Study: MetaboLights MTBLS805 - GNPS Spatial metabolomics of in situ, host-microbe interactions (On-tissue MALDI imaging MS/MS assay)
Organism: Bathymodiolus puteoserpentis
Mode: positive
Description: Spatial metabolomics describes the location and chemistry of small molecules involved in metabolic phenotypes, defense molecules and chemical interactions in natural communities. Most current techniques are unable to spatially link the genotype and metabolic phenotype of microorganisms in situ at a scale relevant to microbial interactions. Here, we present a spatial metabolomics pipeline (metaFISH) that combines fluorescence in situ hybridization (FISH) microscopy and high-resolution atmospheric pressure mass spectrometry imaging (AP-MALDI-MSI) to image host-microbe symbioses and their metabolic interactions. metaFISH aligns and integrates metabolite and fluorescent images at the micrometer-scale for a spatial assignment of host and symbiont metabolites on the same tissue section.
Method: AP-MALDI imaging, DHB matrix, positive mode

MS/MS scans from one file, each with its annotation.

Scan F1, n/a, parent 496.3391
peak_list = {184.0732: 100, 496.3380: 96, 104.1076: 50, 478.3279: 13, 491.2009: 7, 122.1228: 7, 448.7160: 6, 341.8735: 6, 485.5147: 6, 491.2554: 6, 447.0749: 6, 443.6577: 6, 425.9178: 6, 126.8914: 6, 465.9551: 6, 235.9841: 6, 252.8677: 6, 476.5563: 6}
Level 3: LPC 16:0 | C24H50NO7P | [M+H]+.
Peak assignments: 496.3380 C24H51NO7P+ (precursor); 478.3279 C24H49NO6P+ loss of H2O; 184.0732 C5H15NO4P+; 104.1076 C5H14NO+

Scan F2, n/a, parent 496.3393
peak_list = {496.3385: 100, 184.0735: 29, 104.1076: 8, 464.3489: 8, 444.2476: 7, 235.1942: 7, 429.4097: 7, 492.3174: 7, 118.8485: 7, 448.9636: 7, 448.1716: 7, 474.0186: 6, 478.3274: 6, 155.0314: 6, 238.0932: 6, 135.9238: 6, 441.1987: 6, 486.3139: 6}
Level 3: LPC 16:0 | C24H50NO7P | [M+H]+. Branching and the place of the chain on the backbone are not determined.
Peak assignments: 496.3385 C24H51NO7P+ (precursor); 184.0735 C5H15NO4P+; 104.1076 C5H14NO+

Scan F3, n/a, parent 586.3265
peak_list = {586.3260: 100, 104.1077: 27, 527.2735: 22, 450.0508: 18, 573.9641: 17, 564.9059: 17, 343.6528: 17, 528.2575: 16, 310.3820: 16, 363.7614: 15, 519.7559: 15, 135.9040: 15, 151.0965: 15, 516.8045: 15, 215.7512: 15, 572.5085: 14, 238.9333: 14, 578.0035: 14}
Unassigned.

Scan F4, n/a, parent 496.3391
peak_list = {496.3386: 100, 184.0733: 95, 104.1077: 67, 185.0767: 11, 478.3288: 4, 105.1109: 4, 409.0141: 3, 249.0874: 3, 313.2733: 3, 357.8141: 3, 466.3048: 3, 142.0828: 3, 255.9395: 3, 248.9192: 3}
Lipid: LPC 16:0 (C24H50NO7P, [M+H]+).
Peak assignments: 496.3386 C24H51NO7P+ (precursor); 478.3288 C24H49NO6P+ loss of H2O; 184.0733 C5H15NO4P+; 104.1077 C5H14NO+

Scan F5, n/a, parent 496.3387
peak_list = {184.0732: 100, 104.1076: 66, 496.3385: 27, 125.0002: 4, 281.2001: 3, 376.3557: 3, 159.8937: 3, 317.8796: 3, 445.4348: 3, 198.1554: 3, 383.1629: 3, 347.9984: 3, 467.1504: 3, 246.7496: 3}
[M+H]+ of LPC 16:0, C24H50NO7P (rule-based lipid annotation). Branching and the place of the chain on the backbone are not determined.
Peak assignments: 496.3385 C24H51NO7P+ (precursor); 184.0732 C5H15NO4P+; 104.1076 C5H14NO+

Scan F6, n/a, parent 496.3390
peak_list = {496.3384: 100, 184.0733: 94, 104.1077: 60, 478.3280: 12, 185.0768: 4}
lysophosphatidylcholine; LPC 16:0; C24H50NO7P; [M+H]+. The spectrum gives chain length, not branching or attachment site.
Peak assignments: 496.3384 C24H51NO7P+ (precursor); 478.3280 C24H49NO6P+ loss of H2O; 184.0733 C5H15NO4P+; 104.1077 C5H14NO+

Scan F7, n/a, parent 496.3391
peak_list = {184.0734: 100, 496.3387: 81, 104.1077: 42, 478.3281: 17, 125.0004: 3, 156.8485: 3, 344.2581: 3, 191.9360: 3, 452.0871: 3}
LPC 16:0, C24H50NO7P, [M+H]+; lysophosphatidylcholine by its class-specific fragments. Branching and the place of the chain on the backbone are not determined.
Peak assignments: 496.3387 C24H51NO7P+ (precursor); 478.3281 C24H49NO6P+ loss of H2O; 184.0734 C5H15NO4P+; 104.1077 C5H14NO+

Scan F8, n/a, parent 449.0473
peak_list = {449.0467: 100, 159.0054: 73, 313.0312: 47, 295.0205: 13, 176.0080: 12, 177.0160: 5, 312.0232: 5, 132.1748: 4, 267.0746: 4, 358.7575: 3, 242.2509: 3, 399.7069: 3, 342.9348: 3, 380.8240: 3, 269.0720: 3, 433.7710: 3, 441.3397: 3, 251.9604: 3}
Likely formula C21H14O10 ([M+Na]+, ion C21H14NaO10+). Class: Depsides and depsidones.
Peak assignments: 449.0467 C21H14NaO10+ (precursor); 313.0312 C14H10NaO7+; 295.0205 C14H8NaO6+; 177.0160 C7H6NaO4+; 176.0080 C7H5NaO4+•; 159.0054 C7H4NaO3+

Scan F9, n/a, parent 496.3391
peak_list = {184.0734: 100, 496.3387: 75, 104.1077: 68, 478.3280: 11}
LPC 16:0, C24H50NO7P, [M+H]+; lysophosphatidylcholine by its class-specific fragments.
Peak assignments: 496.3387 C24H51NO7P+ (precursor); 478.3280 C24H49NO6P+ loss of H2O; 184.0734 C5H15NO4P+; 104.1077 C5H14NO+

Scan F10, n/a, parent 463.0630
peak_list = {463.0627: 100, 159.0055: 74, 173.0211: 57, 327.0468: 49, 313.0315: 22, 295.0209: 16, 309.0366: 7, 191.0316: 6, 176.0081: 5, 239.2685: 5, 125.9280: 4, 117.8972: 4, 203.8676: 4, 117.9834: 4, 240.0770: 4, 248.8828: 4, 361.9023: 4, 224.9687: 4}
Likely formula C22H16O10 ([M+Na]+, ion C22H16NaO10+). Class: Depsides and depsidones.
Peak assignments: 463.0627 C22H16NaO10+ (precursor); 327.0468 C15H12NaO7+; 313.0315 C14H10NaO7+; 309.0366 C15H10NaO6+; 295.0209 C14H8NaO6+; 191.0316 C8H8NaO4+; 173.0211 C8H6NaO3+; 159.0055 C7H4NaO3+

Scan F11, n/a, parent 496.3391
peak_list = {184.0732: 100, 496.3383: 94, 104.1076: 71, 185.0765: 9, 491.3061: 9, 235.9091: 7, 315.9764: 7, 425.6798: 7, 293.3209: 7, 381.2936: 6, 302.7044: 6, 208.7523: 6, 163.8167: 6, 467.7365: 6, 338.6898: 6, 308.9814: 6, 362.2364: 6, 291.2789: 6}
lysophosphatidylcholine; LPC 16:0; C24H50NO7P; [M+H]+. The spectrum gives chain length, not branching or attachment site.
Peak assignments: 496.3383 C24H51NO7P+ (precursor); 293.3209 C21H41+; 184.0732 C5H15NO4P+; 104.1076 C5H14NO+

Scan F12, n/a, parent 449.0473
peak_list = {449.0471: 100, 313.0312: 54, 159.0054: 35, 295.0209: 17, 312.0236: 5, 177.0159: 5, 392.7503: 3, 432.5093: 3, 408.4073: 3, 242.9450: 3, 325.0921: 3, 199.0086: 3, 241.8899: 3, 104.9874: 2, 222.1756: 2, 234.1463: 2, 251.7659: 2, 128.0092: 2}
Likely formula C21H14O10 ([M+Na]+, ion C21H14NaO10+). Class: Depsides and depsidones.
Peak assignments: 449.0471 C21H14NaO10+ (precursor); 313.0312 C14H10NaO7+; 295.0209 C14H8NaO6+; 177.0159 C7H6NaO4+; 159.0054 C7H4NaO3+

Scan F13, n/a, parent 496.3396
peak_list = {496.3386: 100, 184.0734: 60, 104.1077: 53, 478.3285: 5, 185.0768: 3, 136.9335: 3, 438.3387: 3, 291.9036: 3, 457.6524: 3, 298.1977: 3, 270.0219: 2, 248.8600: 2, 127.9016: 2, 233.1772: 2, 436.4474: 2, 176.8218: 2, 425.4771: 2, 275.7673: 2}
lysophosphatidylcholine; LPC 16:0; C24H50NO7P; [M+H]+.
Peak assignments: 496.3386 C24H51NO7P+ (precursor); 478.3285 C24H49NO6P+ loss of H2O; 184.0734 C5H15NO4P+; 104.1077 C5H14NO+

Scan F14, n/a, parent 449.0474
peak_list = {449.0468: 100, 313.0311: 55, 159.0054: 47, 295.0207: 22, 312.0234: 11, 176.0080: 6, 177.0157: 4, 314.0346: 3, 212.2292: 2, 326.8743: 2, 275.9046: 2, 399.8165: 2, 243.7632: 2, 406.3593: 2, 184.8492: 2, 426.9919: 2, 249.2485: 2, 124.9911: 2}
Likely formula C21H14O10 ([M+Na]+, ion C21H14NaO10+). Class: Depsides and depsidones.
Peak assignments: 449.0468 C21H14NaO10+ (precursor); 313.0311 C14H10NaO7+; 312.0234 C14H9NaO7+•; 295.0207 C14H8NaO6+; 177.0157 C7H6NaO4+; 176.0080 C7H5NaO4+•; 159.0054 C7H4NaO3+

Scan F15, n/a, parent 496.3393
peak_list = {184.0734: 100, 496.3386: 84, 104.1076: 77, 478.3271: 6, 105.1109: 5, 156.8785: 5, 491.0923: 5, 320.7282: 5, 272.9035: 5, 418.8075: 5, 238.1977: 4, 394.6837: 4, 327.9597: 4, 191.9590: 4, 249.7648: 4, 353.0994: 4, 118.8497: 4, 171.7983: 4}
[M+H]+ of LPC 16:0, C24H50NO7P (rule-based lipid annotation). Branching and the place of the chain on the backbone are not determined.
Peak assignments: 496.3386 C24H51NO7P+ (precursor); 184.0734 C5H15NO4P+; 104.1076 C5H14NO+

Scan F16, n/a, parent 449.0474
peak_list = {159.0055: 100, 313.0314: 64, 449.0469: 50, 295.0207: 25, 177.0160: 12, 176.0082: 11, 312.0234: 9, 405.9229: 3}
Likely formula C21H14O10 ([M+Na]+, ion C21H14NaO10+). Class: Depsides and depsidones.
Peak assignments: 449.0469 C21H14NaO10+ (precursor); 313.0314 C14H10NaO7+; 295.0207 C14H8NaO6+; 177.0160 C7H6NaO4+; 176.0082 C7H5NaO4+•; 159.0055 C7H4NaO3+

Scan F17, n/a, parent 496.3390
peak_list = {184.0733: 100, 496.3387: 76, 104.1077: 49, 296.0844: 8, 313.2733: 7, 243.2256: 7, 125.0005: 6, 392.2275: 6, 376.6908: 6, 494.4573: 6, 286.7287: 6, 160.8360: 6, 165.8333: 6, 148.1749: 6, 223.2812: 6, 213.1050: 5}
Lipid: LPC 16:0 (C24H50NO7P, [M+H]+). Branching and the place of the chain on the backbone are not determined.
Peak assignments: 496.3387 C24H51NO7P+ (precursor); 313.2733 C19H37O3+; 184.0733 C5H15NO4P+; 125.0005 C2H6O4P+; 104.1077 C5H14NO+

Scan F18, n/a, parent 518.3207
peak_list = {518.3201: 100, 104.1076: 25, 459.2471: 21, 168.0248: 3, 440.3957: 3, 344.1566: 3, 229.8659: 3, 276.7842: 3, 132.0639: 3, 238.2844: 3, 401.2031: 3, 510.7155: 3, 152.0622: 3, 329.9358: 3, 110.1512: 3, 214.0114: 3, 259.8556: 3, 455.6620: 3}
[M+Na]+ of LPC 16:0, C24H50NO7P.
Peak assignments: 518.3201 C24H50NNaO7P+ (precursor); 459.2471 C21H41NaO7P+ loss of C3H9N; 104.1076 C5H14NO+

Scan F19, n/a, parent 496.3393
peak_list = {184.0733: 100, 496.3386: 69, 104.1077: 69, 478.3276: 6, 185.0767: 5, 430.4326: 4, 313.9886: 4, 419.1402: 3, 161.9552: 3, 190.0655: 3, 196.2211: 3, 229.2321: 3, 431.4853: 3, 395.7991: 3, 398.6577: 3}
[M+H]+ of LPC 16:0, C24H50NO7P (rule-based lipid annotation).
Peak assignments: 496.3386 C24H51NO7P+ (precursor); 184.0733 C5H15NO4P+; 104.1077 C5H14NO+

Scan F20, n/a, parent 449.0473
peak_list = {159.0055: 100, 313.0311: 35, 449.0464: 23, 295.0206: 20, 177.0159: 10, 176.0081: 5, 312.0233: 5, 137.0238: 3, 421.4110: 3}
Likely formula C21H14O10 ([M+Na]+, ion C21H14NaO10+). Class: Depsides and depsidones.
Peak assignments: 449.0464 C21H14NaO10+ (precursor); 313.0311 C14H10NaO7+; 295.0206 C14H8NaO6+; 177.0159 C7H6NaO4+; 159.0055 C7H4NaO3+
